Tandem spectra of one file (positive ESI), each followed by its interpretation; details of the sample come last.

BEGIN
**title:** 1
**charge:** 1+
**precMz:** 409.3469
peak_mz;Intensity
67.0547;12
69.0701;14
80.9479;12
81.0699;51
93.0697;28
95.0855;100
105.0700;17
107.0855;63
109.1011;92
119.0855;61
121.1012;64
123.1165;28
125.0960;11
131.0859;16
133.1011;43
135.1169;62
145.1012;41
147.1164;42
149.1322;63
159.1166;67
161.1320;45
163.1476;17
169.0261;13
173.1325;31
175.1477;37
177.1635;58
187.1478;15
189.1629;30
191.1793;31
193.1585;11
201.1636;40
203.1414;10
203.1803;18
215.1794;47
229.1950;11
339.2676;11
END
Level 3: related to the [M+H-H2O]+ ion of Allobetulin, CC1(C)CCC23CCC4(C)C(CCC5C6(C)CCC(O)C(C)(C)C6CCC54C)C2C1OC3, with -CH4 (-16.0313 Da). That gives C29H45O+. The formula is firmer than the structure. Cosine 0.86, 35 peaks. Retention 6.6 min.
Peak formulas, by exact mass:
229.1950 C17H25+
215.1794 C16H23+
203.1803 C15H23+
201.1636 C15H21+
191.1793 C14H23+
189.1629 C14H21+
187.1478 C14H19+
177.1635 C13H21+
175.1477 C13H19+
173.1325 C13H17+
163.1476 C12H19+
161.1320 C12H17+
159.1166 C12H15+
149.1322 C11H17+
147.1164 C11H15+
145.1012 C11H13+
135.1169 C10H15+
133.1011 C10H13+
131.0859 C10H11+
123.1165 C9H15+
121.1012 C9H13+
119.0855 C9H11+
109.1011 C8H13+
107.0855 C8H11+
105.0700 C8H9+
95.0855 C7H11+
93.0697 C7H9+
81.0699 C6H9+
69.0701 C5H9+
67.0547 C5H7+

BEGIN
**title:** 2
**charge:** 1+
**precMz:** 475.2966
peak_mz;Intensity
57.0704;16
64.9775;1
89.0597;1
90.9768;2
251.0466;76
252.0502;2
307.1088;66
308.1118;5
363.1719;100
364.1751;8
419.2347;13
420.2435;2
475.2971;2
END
Likely formula C28H43O4P ([M+H]+, ion C28H44O4P+). Estimated probability 0.90. Retention 7.7 min.
Structure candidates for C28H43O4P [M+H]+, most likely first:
0.30 bis(2,4-ditert-butylphenyl) hydrogen phosphate, CC(C)(C)c1ccc(OP(=O)(O)Oc2ccc(C(C)(C)C)cc2C(C)(C)C)c(C(C)(C)C)c1
0.07 bis(2,6-ditert-butylphenyl) hydrogen phosphate, CC(C)(C)c1cccc(C(C)(C)C)c1OP(=O)(O)Oc1c(C(C)(C)C)cccc1C(C)(C)C
0.04 CC(C)(C)CC(C)(C)c1ccc(OP(=O)(O)Oc2ccc(C(C)(C)CC(C)(C)C)cc2)cc1
0.03 bis(3,5-ditert-butylphenyl) hydrogen phosphate, CC(C)(C)c1cc(OP(=O)(O)Oc2cc(C(C)(C)C)cc(C(C)(C)C)c2)cc(C(C)(C)C)c1
0.56 other
Peak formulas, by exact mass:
475.2971 C28H44O4P+ (precursor)
419.2347 C24H36O4P+ (C4H8 lost)
363.1719 C20H28O4P+
307.1088 C16H20O4P+
251.0466 C12H12O4P+
57.0704 C4H9+

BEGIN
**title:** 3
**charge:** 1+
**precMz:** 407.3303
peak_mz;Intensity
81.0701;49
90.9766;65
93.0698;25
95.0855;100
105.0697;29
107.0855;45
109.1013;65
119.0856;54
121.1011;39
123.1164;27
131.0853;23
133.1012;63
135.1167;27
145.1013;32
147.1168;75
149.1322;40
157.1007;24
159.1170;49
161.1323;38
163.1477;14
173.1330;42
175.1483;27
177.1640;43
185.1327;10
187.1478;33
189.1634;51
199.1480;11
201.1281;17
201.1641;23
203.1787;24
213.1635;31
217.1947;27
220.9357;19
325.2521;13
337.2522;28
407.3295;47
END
The ion is C29H43O+. Estimated probability 0.94. Retention 7.1 min.
Peak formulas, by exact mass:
407.3295 C29H43O+ (precursor)
337.2522 C24H33O+ (C5H10 lost)
325.2521 C23H33O+ (C6H10 lost)
217.1947 C16H25+
213.1635 C16H21+
203.1787 C15H23+
201.1641 C15H21+
201.1281 C14H17O+
199.1480 C15H19+
189.1634 C14H21+
187.1478 C14H19+
185.1327 C14H17+
177.1640 C13H21+
175.1483 C13H19+
173.1330 C13H17+
163.1477 C12H19+
161.1323 C12H17+
159.1170 C12H15+
157.1007 C12H13+
149.1322 C11H17+
147.1168 C11H15+
145.1013 C11H13+
135.1167 C10H15+
133.1012 C10H13+
131.0853 C10H11+
123.1164 C9H15+
121.1011 C9H13+
119.0856 C9H11+
109.1013 C8H13+
107.0855 C8H11+
105.0697 C8H9+
95.0855 C7H11+
93.0698 C7H9+
81.0701 C6H9+

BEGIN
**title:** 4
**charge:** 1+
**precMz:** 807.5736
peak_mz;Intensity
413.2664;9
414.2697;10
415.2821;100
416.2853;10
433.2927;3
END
The ion is C48H80NaO8+. Class: Steroids and steroid derivatives. Estimated probability 1.00. Retention 5.8 min.
Peak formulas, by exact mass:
415.2821 C24H40NaO4+
413.2664 C24H38NaO4+

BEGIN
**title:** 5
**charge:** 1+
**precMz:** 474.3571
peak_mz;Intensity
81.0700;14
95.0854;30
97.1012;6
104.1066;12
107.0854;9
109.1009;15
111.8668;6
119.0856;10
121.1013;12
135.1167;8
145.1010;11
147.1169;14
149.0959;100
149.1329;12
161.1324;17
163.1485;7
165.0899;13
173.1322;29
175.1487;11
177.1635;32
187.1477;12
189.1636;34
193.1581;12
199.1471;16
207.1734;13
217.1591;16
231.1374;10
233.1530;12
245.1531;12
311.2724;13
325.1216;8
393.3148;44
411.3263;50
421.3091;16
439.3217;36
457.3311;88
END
The ion is C29H48NO4+. Estimated probability 1.00. Retention 6.4 min.
Peak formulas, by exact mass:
457.3311 C29H45O4+ (NH3 lost)
439.3217 C29H43O3+ (H2O + NH3 lost)
421.3091 C29H41O2+ (2 H2O + NH3 lost)
411.3263 C28H43O2+ (CH5NO2 lost)
393.3148 C28H41O+ (CH7NO3 lost)
311.2724 C23H35+
245.1531 C16H21O2+
233.1530 C15H21O2+
231.1374 C15H19O2+
217.1591 C15H21O+
207.1734 C14H23O+
193.1581 C13H21O+
189.1636 C14H21+
187.1477 C14H19+
177.1635 C13H21+
175.1487 C13H19+
173.1322 C13H17+
163.1485 C12H19+
161.1324 C12H17+
149.1329 C11H17+
149.0959 C10H13O+
147.1169 C11H15+
145.1010 C11H13+
135.1167 C10H15+
121.1013 C9H13+
119.0856 C9H11+
109.1009 C8H13+
107.0854 C8H11+
97.1012 C7H13+
95.0854 C7H11+
81.0700 C6H9+

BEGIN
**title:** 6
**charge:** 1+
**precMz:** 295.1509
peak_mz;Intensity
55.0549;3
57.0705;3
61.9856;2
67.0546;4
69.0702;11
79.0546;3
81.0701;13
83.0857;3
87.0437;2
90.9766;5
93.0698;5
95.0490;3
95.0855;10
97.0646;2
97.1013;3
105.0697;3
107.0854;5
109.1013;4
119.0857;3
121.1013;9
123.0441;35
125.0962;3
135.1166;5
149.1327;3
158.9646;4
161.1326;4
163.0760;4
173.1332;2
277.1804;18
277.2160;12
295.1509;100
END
The ion is C14H24NaO5+. Another ion of the same compound would help confirm this. Estimated probability 0.96. Retention 5.1 min.
Peak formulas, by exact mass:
295.1509 C14H24NaO5+ (precursor)
173.1332 C13H17+
161.1326 C12H17+
149.1327 C11H17+
135.1166 C10H15+
125.0962 C8H13O+
123.0441 C7H7O2+
121.1013 C9H13+
119.0857 C9H11+
109.1013 C8H13+
107.0854 C8H11+
105.0697 C8H9+
97.1013 C7H13+
97.0646 C6H9O+
95.0855 C7H11+
95.0490 C6H7O+
93.0698 C7H9+
87.0437 C4H7O2+
83.0857 C6H11+
81.0701 C6H9+
79.0546 C6H7+
69.0702 C5H9+
67.0546 C5H7+
57.0705 C4H9+
55.0549 C4H7+

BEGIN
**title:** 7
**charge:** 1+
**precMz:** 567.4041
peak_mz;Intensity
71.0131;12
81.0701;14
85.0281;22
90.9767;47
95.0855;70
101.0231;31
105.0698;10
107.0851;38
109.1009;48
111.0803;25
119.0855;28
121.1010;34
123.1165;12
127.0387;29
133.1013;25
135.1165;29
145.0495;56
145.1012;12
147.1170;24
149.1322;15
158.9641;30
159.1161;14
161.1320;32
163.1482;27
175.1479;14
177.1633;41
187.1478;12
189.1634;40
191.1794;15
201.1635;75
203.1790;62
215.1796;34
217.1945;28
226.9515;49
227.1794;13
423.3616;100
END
The ion is C36H55O5+. Estimated probability 0.97. Retention 7.6 min.
Peak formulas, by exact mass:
423.3616 C30H47O+
227.1794 C17H23+
217.1945 C16H25+
215.1796 C16H23+
203.1790 C15H23+
201.1635 C15H21+
191.1794 C14H23+
189.1634 C14H21+
187.1478 C14H19+
177.1633 C13H21+
175.1479 C13H19+
163.1482 C12H19+
161.1320 C12H17+
159.1161 C12H15+
149.1322 C11H17+
147.1170 C11H15+
145.1012 C11H13+
145.0495 C6H9O4+
135.1165 C10H15+
133.1013 C10H13+
127.0387 C6H7O3+
123.1165 C9H15+
121.1010 C9H13+
119.0855 C9H11+
111.0803 C7H11O+
109.1009 C8H13+
107.0851 C8H11+
105.0698 C8H9+
101.0231 C4H5O3+
95.0855 C7H11+
85.0281 C4H5O2+
81.0701 C6H9+
71.0131 C3H3O2+

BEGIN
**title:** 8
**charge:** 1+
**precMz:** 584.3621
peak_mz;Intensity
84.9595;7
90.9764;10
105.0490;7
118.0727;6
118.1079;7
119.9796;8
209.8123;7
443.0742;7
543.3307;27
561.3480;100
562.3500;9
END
Not annotated. Retention 7.1 min.

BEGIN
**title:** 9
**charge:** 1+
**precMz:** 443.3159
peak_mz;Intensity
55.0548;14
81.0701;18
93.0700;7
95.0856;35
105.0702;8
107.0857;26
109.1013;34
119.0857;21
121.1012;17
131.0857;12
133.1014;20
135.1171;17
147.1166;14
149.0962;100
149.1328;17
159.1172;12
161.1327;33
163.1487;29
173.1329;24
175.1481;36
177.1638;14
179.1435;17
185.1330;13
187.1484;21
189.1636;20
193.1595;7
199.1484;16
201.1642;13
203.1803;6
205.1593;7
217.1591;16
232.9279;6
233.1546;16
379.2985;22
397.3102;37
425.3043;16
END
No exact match. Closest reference: Platanic acid, CC(=O)C1CCC2(C(=O)O)CCC3(C)C(CCC4C5(C)CCC(O)C(C)(C)C5CCC43C)C12 ([M+H]+ 459.3469), shifted by -16.0313 (-CH4). So [M+H]+ of C28H42O4. The scaffold is a hypothesis. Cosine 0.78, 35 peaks. Retention 5.8 min.
Peak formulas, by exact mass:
425.3043 C28H41O3+ (H2O lost)
397.3102 C27H41O2+ (CH2O2 lost)
379.2985 C27H39O+ (CH2O2 + H2O lost)
233.1546 C15H21O2+
205.1593 C14H21O+
203.1803 C15H23+
201.1642 C15H21+
199.1484 C15H19+
189.1636 C14H21+
187.1484 C14H19+
185.1330 C14H17+
177.1638 C13H21+
175.1481 C13H19+
173.1329 C13H17+
163.1487 C12H19+
161.1327 C12H17+
159.1172 C12H15+
149.1328 C11H17+
147.1166 C11H15+
135.1171 C10H15+
133.1014 C10H13+
131.0857 C10H11+
121.1012 C9H13+
119.0857 C9H11+
109.1013 C8H13+
107.0857 C8H11+
105.0702 C8H9+
95.0856 C7H11+
93.0700 C7H9+
81.0701 C6H9+

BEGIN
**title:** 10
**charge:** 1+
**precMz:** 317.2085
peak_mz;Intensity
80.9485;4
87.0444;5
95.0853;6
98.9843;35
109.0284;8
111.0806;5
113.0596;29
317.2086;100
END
The ion is C18H30NaO3+. Another ion of the same compound would help confirm this. Estimated probability 0.90. Retention 6.5 min.
Peak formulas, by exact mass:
317.2086 C18H30NaO3+ (precursor)
113.0596 C6H9O2+
111.0806 C7H11O+
109.0284 C6H5O2+
95.0853 C7H11+
87.0444 C4H7O2+

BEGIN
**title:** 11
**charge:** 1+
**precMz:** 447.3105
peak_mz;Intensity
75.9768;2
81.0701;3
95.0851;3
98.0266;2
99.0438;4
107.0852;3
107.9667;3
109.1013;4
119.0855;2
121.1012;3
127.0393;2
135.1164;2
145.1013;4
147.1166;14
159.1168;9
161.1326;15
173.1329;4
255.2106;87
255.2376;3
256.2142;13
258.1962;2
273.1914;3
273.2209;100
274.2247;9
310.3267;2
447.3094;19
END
Likely formula C27H42O5 ([M+H]+, ion C27H43O5+). Estimated probability 0.98. Retention 6.6 min.
Structure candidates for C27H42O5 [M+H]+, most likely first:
0.30 CC1COC2(OC3CC4C5CCC6CC(O)CCC6(C)C5CCC4(C)C3C2C)C(O)C1=O
0.04 CC1C2C(CC3C4CCC5CC(O)CCC5(C)C4CCC32C)OC12CCC(C(=O)O)CO2 (in silico)
0.66 other
Peak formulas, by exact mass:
447.3094 C27H43O5+ (precursor)
273.2209 C19H29O+
255.2106 C19H27+
161.1326 C12H17+
159.1168 C12H15+
147.1166 C11H15+
99.0438 C5H7O2+

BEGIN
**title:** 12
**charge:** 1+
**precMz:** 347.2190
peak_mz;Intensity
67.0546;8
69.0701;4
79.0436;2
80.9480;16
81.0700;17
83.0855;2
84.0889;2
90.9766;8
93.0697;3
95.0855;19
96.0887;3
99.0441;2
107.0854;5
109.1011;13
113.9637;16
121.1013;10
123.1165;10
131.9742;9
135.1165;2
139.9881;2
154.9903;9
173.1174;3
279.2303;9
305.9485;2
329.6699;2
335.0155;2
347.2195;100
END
The ion is C19H32NaO4+. Another ion of the same compound would help confirm this. Estimated probability 0.97. Retention 6.2 min.
Peak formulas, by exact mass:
347.2195 C19H32NaO4+ (precursor)
173.1174 C9H17O3+
135.1165 C10H15+
123.1165 C9H15+
121.1013 C9H13+
109.1011 C8H13+
107.0854 C8H11+
99.0441 C5H7O2+
95.0855 C7H11+
93.0697 C7H9+
83.0855 C6H11+
81.0700 C6H9+
69.0701 C5H9+
67.0546 C5H7+

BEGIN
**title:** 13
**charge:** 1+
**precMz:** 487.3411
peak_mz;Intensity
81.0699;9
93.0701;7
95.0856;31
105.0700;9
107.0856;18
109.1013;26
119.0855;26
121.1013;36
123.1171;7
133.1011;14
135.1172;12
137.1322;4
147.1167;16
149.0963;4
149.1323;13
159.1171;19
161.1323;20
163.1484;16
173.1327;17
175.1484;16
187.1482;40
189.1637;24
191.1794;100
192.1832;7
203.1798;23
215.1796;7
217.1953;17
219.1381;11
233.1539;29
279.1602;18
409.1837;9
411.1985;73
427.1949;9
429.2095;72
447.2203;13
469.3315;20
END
Likely formula C30H46O5 ([M+H]+, ion C30H47O5+). Estimated probability 0.94. Retention 5.7 min.
Structure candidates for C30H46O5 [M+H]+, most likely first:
0.21 CC1(C(=O)O)CCC2(C(=O)O)CCC3(C)C(=CCC4C5(C)CCC(O)C(C)(C)C5CCC43C)C2C1
0.79 other
Peak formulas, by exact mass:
469.3315 C30H45O4+ (H2O lost)
279.1602 C16H23O4+
233.1539 C15H21O2+
219.1381 C14H19O2+
217.1953 C16H25+
215.1796 C16H23+
203.1798 C15H23+
191.1794 C14H23+
189.1637 C14H21+
187.1482 C14H19+
175.1484 C13H19+
173.1327 C13H17+
163.1484 C12H19+
161.1323 C12H17+
159.1171 C12H15+
149.1323 C11H17+
149.0963 C10H13O+
147.1167 C11H15+
137.1322 C10H17+
135.1172 C10H15+
133.1011 C10H13+
123.1171 C9H15+
121.1013 C9H13+
119.0855 C9H11+
109.1013 C8H13+
107.0856 C8H11+
105.0700 C8H9+
95.0856 C7H11+
93.0701 C7H9+
81.0699 C6H9+

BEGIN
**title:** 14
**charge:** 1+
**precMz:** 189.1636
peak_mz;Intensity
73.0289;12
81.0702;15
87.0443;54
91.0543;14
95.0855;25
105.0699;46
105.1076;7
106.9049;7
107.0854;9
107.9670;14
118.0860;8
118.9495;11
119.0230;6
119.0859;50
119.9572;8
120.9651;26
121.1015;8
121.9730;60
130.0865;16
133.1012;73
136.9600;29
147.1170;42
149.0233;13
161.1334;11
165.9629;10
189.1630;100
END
The ion is C14H21+. Estimated probability 1.00. Retention 8.1 min.
Peak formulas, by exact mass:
189.1630 C14H21+ (precursor)
161.1334 C12H17+ (C2H4 lost)
147.1170 C11H15+ (C3H6 lost)
133.1012 C10H13+ (C4H8 lost)
121.1015 C9H13+ (C5H8 lost)
119.0859 C9H11+ (C5H10 lost)
107.0854 C8H11+ (C6H10 lost)
105.0699 C8H9+ (C6H12 lost)
95.0855 C7H11+ (C7H10 lost)
91.0543 C7H7+ (C7H14 lost)
81.0702 C6H9+

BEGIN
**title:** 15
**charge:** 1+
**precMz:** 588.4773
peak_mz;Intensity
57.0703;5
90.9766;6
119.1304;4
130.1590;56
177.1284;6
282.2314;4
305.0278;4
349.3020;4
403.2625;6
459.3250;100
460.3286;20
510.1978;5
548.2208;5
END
No confident match or formula. Retention 7.3 min.

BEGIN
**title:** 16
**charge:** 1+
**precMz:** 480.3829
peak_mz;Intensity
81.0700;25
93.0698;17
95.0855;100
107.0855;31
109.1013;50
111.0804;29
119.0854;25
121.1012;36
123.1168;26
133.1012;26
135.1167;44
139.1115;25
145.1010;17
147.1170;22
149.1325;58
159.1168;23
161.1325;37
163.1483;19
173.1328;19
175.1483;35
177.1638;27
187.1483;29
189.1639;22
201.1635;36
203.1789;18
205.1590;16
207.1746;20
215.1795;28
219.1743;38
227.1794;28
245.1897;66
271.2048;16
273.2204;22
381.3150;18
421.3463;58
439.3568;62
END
Tentative composition C32H50NO2+. Estimated probability 0.50. Retention 7.3 min.
Peak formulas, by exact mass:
439.3568 C30H47O2+ (C2H3N lost)
421.3463 C30H45O+ (C2H5NO lost)
381.3150 C27H41O+ (C5H9NO lost)
273.2204 C19H29O+
271.2048 C19H27O+
245.1897 C17H25O+
227.1794 C17H23+
219.1743 C15H23O+
215.1795 C16H23+
207.1746 C14H23O+
205.1590 C14H21O+
203.1789 C15H23+
201.1635 C15H21+
189.1639 C14H21+
187.1483 C14H19+
177.1638 C13H21+
175.1483 C13H19+
173.1328 C13H17+
163.1483 C12H19+
161.1325 C12H17+
159.1168 C12H15+
149.1325 C11H17+
147.1170 C11H15+
145.1010 C11H13+
139.1115 C9H15O+
135.1167 C10H15+
133.1012 C10H13+
123.1168 C9H15+
121.1012 C9H13+
119.0854 C9H11+
111.0804 C7H11O+
109.1013 C8H13+
107.0855 C8H11+
95.0855 C7H11+
93.0698 C7H9+
81.0700 C6H9+

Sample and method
Sample origin: Mus musculus
Acquired on: Q Exactive
Preparation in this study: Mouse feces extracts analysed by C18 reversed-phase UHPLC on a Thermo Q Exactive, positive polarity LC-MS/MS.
Material: feces
Medium: normal chow diet
Genotype: ob/ob leptin-deficient
Title: SEED - Fpr1
MassIVE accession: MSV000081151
